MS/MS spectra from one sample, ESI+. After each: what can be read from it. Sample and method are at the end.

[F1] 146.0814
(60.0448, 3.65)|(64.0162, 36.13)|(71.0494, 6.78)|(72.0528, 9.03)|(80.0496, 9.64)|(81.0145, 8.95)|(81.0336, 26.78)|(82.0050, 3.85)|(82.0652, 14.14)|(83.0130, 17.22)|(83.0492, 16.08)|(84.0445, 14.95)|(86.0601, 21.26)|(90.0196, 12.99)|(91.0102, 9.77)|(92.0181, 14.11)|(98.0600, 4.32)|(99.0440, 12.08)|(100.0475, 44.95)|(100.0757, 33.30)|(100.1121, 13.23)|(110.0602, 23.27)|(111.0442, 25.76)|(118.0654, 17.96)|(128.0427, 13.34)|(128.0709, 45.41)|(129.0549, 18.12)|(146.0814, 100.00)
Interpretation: Composition C6H12NO3+; not identified further. (p = 0.93). It comes off at 0.3 min.

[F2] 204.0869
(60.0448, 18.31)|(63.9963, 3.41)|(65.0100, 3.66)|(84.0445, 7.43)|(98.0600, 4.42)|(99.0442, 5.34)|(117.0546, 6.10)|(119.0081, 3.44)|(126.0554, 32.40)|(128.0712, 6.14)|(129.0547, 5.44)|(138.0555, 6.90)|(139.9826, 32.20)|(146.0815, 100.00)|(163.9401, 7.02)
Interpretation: Fragments: 146.0815 C6H12NO3+, 138.0555 C7H8NO2+, 128.0712 C6H10NO2+, 126.0554 C6H8NO2+, 84.0445 C4H6NO+, 60.0448 C2H6NO+. Composition C8H14NO5+; not identified further. (p = 0.95). It comes off at 0.2 min.

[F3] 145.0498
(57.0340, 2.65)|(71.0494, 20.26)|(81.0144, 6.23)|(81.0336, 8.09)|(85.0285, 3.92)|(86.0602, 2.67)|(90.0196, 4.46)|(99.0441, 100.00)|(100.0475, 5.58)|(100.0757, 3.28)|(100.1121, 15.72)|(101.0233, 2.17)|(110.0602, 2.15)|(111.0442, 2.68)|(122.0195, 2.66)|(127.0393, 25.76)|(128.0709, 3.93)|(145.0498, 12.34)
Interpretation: Composition C6H9O4+; not identified further. (p = 1.00). It comes off at 0.1 min.

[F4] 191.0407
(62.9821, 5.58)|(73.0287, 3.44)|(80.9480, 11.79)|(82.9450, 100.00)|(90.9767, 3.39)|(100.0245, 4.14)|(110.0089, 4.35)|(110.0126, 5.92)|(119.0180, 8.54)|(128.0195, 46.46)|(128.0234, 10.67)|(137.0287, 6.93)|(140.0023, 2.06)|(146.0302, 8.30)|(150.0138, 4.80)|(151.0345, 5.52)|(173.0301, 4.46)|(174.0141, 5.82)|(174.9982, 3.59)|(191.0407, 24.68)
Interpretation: Not annotated. It comes off at 0.5 min.

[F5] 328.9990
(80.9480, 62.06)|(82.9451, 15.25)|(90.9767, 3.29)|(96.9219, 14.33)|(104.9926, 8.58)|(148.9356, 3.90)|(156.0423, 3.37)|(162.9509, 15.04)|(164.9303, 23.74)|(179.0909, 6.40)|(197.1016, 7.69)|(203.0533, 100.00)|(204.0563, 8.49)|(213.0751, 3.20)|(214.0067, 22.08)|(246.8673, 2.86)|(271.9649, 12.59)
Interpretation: Unknown. It comes off at 0.5 min.

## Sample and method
Organism or sample type: Staphylococcus aureus
MS platform: Q Exactive
Preparation in this study: Culture supernatant sampled every 30 min; reverse-phase C18 LC-MS/MS on a Q Exactive, electrospray positive mode.
Study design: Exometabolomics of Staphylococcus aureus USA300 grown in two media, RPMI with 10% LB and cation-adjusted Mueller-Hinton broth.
This injection: strain: USA300; material: culture supernatant; time: 190 min; method: C18 reverse phase, positive ESI, Q Exactive; medium: RPMI + 10% LB
Study: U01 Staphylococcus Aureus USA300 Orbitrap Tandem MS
